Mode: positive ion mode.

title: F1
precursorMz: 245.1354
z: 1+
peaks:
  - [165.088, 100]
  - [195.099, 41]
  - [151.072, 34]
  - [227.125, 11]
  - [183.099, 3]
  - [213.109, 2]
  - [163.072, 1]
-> C8H17N6O3+; most likely C8H16N6O3 as [M+H]+. No structure assigned. (p = 0.70). It comes off at 166 s.
Assigned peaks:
  m/z 227.125 C8H15N6O2+ (loss of H2O)
  m/z 195.099 C7H11N6O+ (loss of CH6O2)
  m/z 165.088 C6H9N6+ (loss of C2H8O3)
Structure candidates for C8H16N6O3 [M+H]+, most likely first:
  COCNc1nc(NCO)nc(NCOC)n1, p=0.30
  COCN(COC)c1nc(N)nc(NCO)n1, p=0.18
  something else, p=0.52

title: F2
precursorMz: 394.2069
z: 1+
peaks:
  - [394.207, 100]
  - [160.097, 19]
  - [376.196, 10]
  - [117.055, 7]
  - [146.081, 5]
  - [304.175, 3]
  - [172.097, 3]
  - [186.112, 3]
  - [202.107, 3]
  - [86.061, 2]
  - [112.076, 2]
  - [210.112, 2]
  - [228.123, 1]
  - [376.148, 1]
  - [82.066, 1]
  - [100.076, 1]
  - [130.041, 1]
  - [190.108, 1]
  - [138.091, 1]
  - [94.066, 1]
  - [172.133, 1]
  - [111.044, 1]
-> Ion formula probably C17H32NO9+. This ion alone may not settle the call. (p = 0.82). It comes off at 161 s.
Assigned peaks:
  m/z 394.207 C17H32NO9+ precursor
  m/z 376.196 C17H30NO8+ (loss of H2O)
  m/z 304.175 C14H26NO6+ (loss of C3H6O3)
  m/z 228.123 C11H18NO4+
  m/z 210.112 C11H16NO3+
  m/z 202.107 C9H16NO4+
  m/z 190.108 C8H16NO4+
  m/z 186.112 C9H16NO3+
  m/z 172.097 C8H14NO3+
  m/z 160.097 C7H14NO3+
  m/z 146.081 C6H12NO3+
  m/z 117.055 C5H9O3+
  m/z 112.076 C6H10NO+
  m/z 100.076 C5H10NO+
  m/z 86.061 C4H8NO+
  m/z 82.066 C5H8N+

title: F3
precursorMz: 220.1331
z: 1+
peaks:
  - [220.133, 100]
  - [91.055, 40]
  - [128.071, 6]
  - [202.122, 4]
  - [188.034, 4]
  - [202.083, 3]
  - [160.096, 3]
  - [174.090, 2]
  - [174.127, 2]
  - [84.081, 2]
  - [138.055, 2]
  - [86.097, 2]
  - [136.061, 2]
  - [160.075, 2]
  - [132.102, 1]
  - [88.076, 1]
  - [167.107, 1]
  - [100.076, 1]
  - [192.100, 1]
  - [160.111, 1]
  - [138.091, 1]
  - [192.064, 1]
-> Ion formula C13H18NO2+; adduct and structure open. (p = 1.00). It comes off at 134 s.
Assigned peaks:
  m/z 220.133 C13H18NO2+ precursor
  m/z 202.122 C13H16NO+ (loss of H2O)
  m/z 138.055 C7H8NO2+ (loss of C6H10)
  m/z 128.071 C6H10NO2+ (loss of C7H8)
  m/z 91.055 C7H7+
  m/z 86.097 C5H12N+
  m/z 84.081 C5H10N+

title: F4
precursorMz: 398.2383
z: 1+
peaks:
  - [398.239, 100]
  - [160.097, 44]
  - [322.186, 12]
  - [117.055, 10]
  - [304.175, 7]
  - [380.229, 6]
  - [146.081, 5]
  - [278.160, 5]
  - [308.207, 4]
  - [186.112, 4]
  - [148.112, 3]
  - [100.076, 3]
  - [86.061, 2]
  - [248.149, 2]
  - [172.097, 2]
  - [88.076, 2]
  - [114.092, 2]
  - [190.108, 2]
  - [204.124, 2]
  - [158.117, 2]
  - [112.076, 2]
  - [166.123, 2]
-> Ion formula probably C17H36NO9+. Likely class: Carboxylic acids and derivatives. (p = 0.88). It comes off at 150 s.
Assigned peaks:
  m/z 398.239 C17H36NO9+ precursor
  m/z 380.229 C17H34NO8+ (loss of H2O)
  m/z 322.186 C14H28NO7+ (loss of C3H8O2)
  m/z 308.207 C14H30NO6+ (loss of C3H6O3)
  m/z 304.175 C14H26NO6+ (loss of C3H10O3)
  m/z 278.160 C12H24NO6+
  m/z 248.149 C11H22NO5+
  m/z 204.124 C9H18NO4+
  m/z 190.108 C8H16NO4+
  m/z 186.112 C9H16NO3+
  m/z 172.097 C8H14NO3+
  m/z 160.097 C7H14NO3+
  m/z 158.117 C8H16NO2+
  m/z 148.112 C10H14N+
  m/z 146.081 C6H12NO3+
  m/z 117.055 C5H9O3+
  m/z 114.092 C6H12NO+
  m/z 100.076 C5H10NO+
  m/z 88.076 C4H10NO+
  m/z 86.061 C4H8NO+

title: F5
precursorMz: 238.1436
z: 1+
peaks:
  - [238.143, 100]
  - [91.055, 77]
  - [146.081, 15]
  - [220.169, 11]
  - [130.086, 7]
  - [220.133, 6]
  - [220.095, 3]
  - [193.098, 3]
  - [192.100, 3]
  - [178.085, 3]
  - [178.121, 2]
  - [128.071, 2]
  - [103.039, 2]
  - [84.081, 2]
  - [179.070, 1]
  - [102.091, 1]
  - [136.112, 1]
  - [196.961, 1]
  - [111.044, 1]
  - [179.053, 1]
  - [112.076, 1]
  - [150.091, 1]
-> Ion formula C13H20NO3+; adduct and structure open. (p = 0.99). It comes off at 119 s.
Assigned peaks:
  m/z 238.143 C13H20NO3+ precursor
  m/z 220.133 C13H18NO2+ (loss of H2O)
  m/z 146.081 C6H12NO3+ (loss of C7H8)
  m/z 130.086 C6H12NO2+
  m/z 91.055 C7H7+

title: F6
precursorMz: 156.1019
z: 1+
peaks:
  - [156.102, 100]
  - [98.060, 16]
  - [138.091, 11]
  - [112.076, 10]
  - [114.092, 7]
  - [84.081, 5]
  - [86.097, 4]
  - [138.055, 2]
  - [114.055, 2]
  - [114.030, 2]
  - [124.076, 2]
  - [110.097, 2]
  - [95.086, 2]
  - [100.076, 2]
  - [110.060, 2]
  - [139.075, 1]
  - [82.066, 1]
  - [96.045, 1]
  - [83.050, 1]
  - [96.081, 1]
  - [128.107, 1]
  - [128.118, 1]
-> Ion formula C8H14NO2+; adduct and structure open. (p = 0.99). It comes off at 143 s.
Assigned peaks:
  m/z 156.102 C8H14NO2+ precursor
  m/z 139.075 C8H11O2+ (loss of NH3)
  m/z 138.091 C8H12NO+ (loss of H2O)
  m/z 128.107 C7H14NO+ (loss of CO)
  m/z 124.076 C7H10NO+ (loss of CH4O)
  m/z 114.092 C6H12NO+ (loss of C2H2O)
  m/z 114.055 C5H8NO2+ (loss of C3H6)
  m/z 112.076 C6H10NO+ (loss of C2H4O)
  m/z 110.097 C7H12N+ (loss of CH2O2)
  m/z 110.060 C6H8NO+ (loss of C2H6O)
  m/z 100.076 C5H10NO+ (loss of C3H4O)
  m/z 98.060 C5H8NO+ (loss of C3H6O)
  m/z 96.081 C6H10N+ (loss of C2H4O2)
  m/z 96.045 C5H6NO+ (loss of C3H8O)
  m/z 95.086 C7H11+ (loss of CH3NO2)
  m/z 86.097 C5H12N+ (loss of C3H2O2)
  m/z 84.081 C5H10N+ (loss of C3H4O2)
  m/z 83.050 C5H7O+ (loss of C3H7NO)
  m/z 82.066 C5H8N+ (loss of C3H6O2)

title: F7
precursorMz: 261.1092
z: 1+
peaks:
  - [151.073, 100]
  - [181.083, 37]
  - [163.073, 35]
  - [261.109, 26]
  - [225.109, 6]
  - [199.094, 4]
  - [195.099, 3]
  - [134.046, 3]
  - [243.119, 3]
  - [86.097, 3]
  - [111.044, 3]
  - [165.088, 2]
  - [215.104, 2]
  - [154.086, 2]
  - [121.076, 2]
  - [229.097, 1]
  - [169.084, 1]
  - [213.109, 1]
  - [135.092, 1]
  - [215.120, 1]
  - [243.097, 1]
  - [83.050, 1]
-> Precursor ion composition C11H13N6O2+; no structure assigned. It comes off at 133 s.
Assigned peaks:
  m/z 261.109 C11H13N6O2+ precursor
  m/z 181.083 C6H9N6O+ (loss of C5H4O)
  m/z 163.073 C6H7N6+ (loss of C5H6O2)

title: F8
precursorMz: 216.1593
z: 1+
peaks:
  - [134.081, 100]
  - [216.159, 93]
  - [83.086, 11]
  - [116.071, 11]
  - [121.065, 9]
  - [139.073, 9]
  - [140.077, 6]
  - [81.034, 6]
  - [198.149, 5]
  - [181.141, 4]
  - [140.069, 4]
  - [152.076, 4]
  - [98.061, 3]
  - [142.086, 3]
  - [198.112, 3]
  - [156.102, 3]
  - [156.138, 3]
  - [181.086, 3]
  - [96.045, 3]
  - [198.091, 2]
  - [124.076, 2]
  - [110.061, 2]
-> C11H22NO3+; most likely C11H21NO3 as [M+H]+. No structure assigned. (p = 0.95). It comes off at 146 s.
Assigned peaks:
  m/z 216.159 C11H22NO3+ precursor
  m/z 198.149 C11H20NO2+ (loss of H2O)
  m/z 134.081 C5H12NO3+ (loss of C6H10)
  m/z 121.065 C8H9O+ (loss of C3H13NO2)
  m/z 116.071 C5H10NO2+
  m/z 83.086 C6H11+
  m/z 81.034 C5H5O+

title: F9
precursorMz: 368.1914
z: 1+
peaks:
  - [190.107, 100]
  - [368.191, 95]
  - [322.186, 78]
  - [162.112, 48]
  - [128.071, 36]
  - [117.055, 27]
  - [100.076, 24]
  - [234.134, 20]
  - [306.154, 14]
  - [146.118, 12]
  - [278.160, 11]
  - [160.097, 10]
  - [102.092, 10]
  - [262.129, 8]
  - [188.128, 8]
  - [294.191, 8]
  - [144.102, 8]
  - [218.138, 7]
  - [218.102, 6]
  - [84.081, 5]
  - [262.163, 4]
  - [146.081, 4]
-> Ion formula C15H30NO9+; adduct and structure open. (p = 0.96). It comes off at 134 s.
Assigned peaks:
  m/z 368.191 C15H30NO9+ precursor
  m/z 322.186 C14H28NO7+ (loss of CH2O2)
  m/z 306.154 C13H24NO7+ (loss of C2H6O2)
  m/z 294.191 C13H28NO6+ (loss of C2H2O3)
  m/z 278.160 C12H24NO6+ (loss of C3H6O3)
  m/z 262.129 C11H20NO6+
  m/z 234.134 C10H20NO5+
  m/z 218.138 C10H20NO4+
  m/z 218.102 C9H16NO5+
  m/z 190.107 C8H16NO4+
  m/z 188.128 C9H18NO3+
  m/z 162.112 C7H16NO3+
  m/z 160.097 C7H14NO3+
  m/z 146.118 C7H16NO2+
  m/z 144.102 C7H14NO2+
  m/z 128.071 C6H10NO2+
  m/z 117.055 C5H9O3+
  m/z 102.092 C5H12NO+
  m/z 100.076 C5H10NO+
  m/z 84.081 C5H10N+

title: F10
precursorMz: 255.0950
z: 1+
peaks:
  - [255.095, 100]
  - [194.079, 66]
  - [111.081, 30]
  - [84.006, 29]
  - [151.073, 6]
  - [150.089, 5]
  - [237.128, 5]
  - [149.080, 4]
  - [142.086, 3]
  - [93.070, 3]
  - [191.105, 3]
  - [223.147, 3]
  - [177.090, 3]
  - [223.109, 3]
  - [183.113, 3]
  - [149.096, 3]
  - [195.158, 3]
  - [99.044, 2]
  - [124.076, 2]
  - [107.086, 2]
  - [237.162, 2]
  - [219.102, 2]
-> C9H16N2NaO5+; most likely C9H16N2O5 as [M+Na]+. No structure assigned. (p = 0.94). It comes off at 154 s.
Assigned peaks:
  m/z 255.095 C9H16N2NaO5+ precursor
  m/z 194.079 C8H13NNaO3+ (loss of CH3NO2)
  m/z 151.073 C7H12NaO2+
  m/z 150.089 C7H13NNaO+
  m/z 142.086 C7H12NO2+
  m/z 111.081 C7H11O+
  m/z 93.070 C7H9+
  m/z 84.006 CH3NNaO2+

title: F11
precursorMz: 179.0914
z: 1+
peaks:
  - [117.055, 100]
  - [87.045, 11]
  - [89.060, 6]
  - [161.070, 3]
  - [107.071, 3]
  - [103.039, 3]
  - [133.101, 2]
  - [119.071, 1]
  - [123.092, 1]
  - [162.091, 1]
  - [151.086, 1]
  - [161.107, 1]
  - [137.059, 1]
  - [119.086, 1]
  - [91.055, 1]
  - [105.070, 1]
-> C7H15O5+; most likely C7H14O5 as [M+H]+. No structure assigned. (p = 1.00). It comes off at 117 s.
Assigned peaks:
  m/z 117.055 C5H9O3+ (loss of C2H6O2)
  m/z 89.060 C4H9O2+ (loss of C3H6O3)
  m/z 87.045 C4H7O2+ (loss of C3H8O3)
Structure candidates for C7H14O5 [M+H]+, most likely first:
  2-(2-hydroxyethoxy)ethyl 2-methoxyacetate, COCC(=O)OCCOCCO, p=0.17
  something else, p=0.83

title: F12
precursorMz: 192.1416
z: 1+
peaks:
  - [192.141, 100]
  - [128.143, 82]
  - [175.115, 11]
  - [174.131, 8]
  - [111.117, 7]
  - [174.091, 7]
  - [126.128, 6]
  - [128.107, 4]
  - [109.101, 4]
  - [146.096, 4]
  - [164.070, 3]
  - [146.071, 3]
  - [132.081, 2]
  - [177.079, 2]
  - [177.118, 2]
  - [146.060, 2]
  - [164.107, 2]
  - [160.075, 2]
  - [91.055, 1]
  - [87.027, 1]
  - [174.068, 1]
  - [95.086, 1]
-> C9H22NOS+; most likely C9H21NOS as [M+H]+. No structure assigned. (p = 0.98). It comes off at 133 s.
Assigned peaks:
  m/z 192.141 C9H22NOS+ precursor
  m/z 175.115 C9H19OS+ (loss of NH3)
  m/z 174.131 C9H20NS+ (loss of H2O)
  m/z 128.143 C8H18N+ (loss of CH4OS)
  m/z 128.107 C7H14NO+ (loss of C2H8S)
  m/z 126.128 C8H16N+ (loss of CH6OS)
  m/z 111.117 C8H15+ (loss of CH7NOS)
  m/z 109.101 C8H13+ (loss of CH9NOS)
Structure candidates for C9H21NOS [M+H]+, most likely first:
  8-aminooctyl-methyl-oxidosulfanium, C[S+]([O-])CCCCCCCCN, p=0.50
  something else, p=0.50

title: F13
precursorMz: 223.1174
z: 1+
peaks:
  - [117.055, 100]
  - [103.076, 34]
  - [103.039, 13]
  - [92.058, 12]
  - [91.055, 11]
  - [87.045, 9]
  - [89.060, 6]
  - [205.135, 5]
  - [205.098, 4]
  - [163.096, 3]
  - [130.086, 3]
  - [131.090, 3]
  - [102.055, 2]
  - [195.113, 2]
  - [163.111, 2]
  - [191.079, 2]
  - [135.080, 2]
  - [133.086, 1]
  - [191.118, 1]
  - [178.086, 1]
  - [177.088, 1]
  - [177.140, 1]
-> C9H19O6+; most likely C9H18O6 as [M+H]+. No structure assigned. (p = 0.95). It comes off at 164 s.
Assigned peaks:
  m/z 117.055 C5H9O3+
  m/z 103.076 C5H11O2+
  m/z 103.039 C4H7O3+
  m/z 91.055 C7H7+
  m/z 89.060 C4H9O2+
  m/z 87.045 C4H7O2+
Structure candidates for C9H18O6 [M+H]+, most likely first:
  methyl 2-[2-[2-(2-hydroxyethoxy)ethoxy]ethoxy]acetate, COC(=O)COCCOCCOCCO, p=0.22
  2-[2-(2-hydroxyethoxy)ethoxy]ethyl 2-methoxyacetate, COCC(=O)OCCOCCOCCO, p=0.12
  something else, p=0.66

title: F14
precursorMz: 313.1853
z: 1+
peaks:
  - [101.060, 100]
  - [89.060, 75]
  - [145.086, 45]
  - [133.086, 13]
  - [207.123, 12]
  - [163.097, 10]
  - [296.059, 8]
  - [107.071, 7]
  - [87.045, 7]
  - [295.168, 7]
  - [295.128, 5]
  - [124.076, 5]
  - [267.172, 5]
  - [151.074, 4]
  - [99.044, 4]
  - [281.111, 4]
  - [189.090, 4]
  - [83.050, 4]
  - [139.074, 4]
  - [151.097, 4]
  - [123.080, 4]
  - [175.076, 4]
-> C13H29O8+; most likely C13H28O8 as [M+H]+. No structure assigned. Likely class: Glycerolipids. (p = 0.94). It comes off at 151 s.
Assigned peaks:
  m/z 207.123 C9H19O5+
  m/z 163.097 C7H15O4+
  m/z 145.086 C7H13O3+
  m/z 133.086 C6H13O3+
  m/z 107.071 C4H11O3+
  m/z 101.060 C5H9O2+
  m/z 99.044 C5H7O2+
  m/z 89.060 C4H9O2+
  m/z 87.045 C4H7O2+

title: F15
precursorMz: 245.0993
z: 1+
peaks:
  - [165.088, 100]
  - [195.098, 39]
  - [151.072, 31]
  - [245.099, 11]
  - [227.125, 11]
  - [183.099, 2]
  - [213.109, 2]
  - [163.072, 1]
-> C9H18NaO6+; most likely C9H18O6 as [M+Na]+. No structure assigned. This ion alone may not settle the call. (p = 0.93). It comes off at 164 s.
Assigned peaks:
  m/z 245.099 C9H18NaO6+ precursor
  m/z 165.088 C8H14NaO2+ (loss of CH4O4)
  m/z 151.072 C7H12NaO2+ (loss of C2H6O4)

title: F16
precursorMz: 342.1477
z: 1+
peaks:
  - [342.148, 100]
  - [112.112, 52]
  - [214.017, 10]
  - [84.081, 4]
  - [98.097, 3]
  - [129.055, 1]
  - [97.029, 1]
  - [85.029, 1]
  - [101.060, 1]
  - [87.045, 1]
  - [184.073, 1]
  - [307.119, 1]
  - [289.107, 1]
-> Best structure, with high confidence: Sulpiride, CCN1CCCC1CNC(=O)c1cc(S(N)(=O)=O)ccc1OC (C15H23N3O4S, [M+H]+). Likely class: Benzene and substituted derivatives. (p = 0.97). It comes off at 158 s.
Assigned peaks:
  m/z 342.148 C15H24N3O4S+ precursor
  m/z 214.017 C8H8NO4S+
  m/z 112.112 C7H14N+
  m/z 98.097 C6H12N+
  m/z 84.081 C5H10N+
Structure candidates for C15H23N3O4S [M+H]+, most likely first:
  Sulpiride, CCN1CCCC1CNC(=O)c1cc(S(N)(=O)=O)ccc1OC, p=0.97
  something else, p=0.03

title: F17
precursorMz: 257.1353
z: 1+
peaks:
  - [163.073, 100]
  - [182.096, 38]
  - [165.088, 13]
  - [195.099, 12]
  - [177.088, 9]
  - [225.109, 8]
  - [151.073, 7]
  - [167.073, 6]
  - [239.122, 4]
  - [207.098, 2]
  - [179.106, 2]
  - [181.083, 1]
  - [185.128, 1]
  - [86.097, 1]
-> No annotation. It comes off at 167 s.

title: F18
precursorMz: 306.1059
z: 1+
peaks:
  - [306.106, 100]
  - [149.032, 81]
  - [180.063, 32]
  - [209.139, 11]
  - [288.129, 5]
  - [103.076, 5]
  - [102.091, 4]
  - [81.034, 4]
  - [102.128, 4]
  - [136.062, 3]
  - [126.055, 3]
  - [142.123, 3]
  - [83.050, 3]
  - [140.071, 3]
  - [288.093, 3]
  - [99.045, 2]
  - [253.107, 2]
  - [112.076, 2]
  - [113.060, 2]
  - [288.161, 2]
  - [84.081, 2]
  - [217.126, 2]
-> C12H17N3NaO5+; most likely C12H17N3O5 as [M+Na]+. No structure assigned. (p = 0.96). It comes off at 122 s.
Assigned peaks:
  m/z 306.106 C12H17N3NaO5+ precursor
  m/z 180.063 C7H11NNaO3+
  m/z 149.032 C5H6N2NaO2+
  m/z 126.055 C6H8NO2+
  m/z 103.076 C5H11O2+
  m/z 102.091 C5H12NO+
  m/z 81.034 C5H5O+

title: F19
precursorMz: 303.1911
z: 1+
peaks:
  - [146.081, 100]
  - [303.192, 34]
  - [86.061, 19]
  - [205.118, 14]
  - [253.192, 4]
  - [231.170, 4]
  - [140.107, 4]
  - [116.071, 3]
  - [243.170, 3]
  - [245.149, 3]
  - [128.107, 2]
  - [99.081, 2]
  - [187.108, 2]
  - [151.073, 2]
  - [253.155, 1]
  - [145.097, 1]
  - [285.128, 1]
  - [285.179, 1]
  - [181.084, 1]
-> C14H27N2O5+; most likely C14H26N2O5 as [M+H]+. No structure assigned. (p = 0.91). It comes off at 146 s.
Assigned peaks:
  m/z 303.192 C14H27N2O5+ precursor
  m/z 205.118 C8H17N2O4+ (loss of C6H10O)
  m/z 146.081 C6H12NO3+
  m/z 86.061 C4H8NO+

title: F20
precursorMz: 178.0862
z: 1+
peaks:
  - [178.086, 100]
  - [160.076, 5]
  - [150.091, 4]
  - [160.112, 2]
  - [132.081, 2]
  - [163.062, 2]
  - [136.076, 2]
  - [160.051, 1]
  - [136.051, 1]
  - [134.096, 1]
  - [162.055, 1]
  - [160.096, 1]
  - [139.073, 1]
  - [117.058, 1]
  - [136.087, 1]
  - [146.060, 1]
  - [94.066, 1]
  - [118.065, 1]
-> Ion formula C10H12NO2+; adduct and structure open. (p = 1.00). It comes off at 128 s.
Assigned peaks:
  m/z 178.086 C10H12NO2+ precursor
  m/z 163.062 C9H9NO2+•
  m/z 162.055 C9H8NO2+ (loss of CH4)
  m/z 160.076 C10H10NO+ (loss of H2O)
  m/z 150.091 C9H12NO+ (loss of CO)
  m/z 146.060 C9H8NO+ (loss of CH4O)
  m/z 136.076 C8H10NO+ (loss of C2H2O)
  m/z 134.096 C9H12N+ (loss of CO2)
  m/z 132.081 C9H10N+ (loss of CH2O2)
  m/z 118.065 C8H8N+ (loss of C2H4O2)
  m/z 117.058 C8H7N+•
  m/z 94.066 C6H8N+ (loss of C4H4O2)

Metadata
Source given for the study: environmental samples
Mass spectrometer: Q Exactive
Preparation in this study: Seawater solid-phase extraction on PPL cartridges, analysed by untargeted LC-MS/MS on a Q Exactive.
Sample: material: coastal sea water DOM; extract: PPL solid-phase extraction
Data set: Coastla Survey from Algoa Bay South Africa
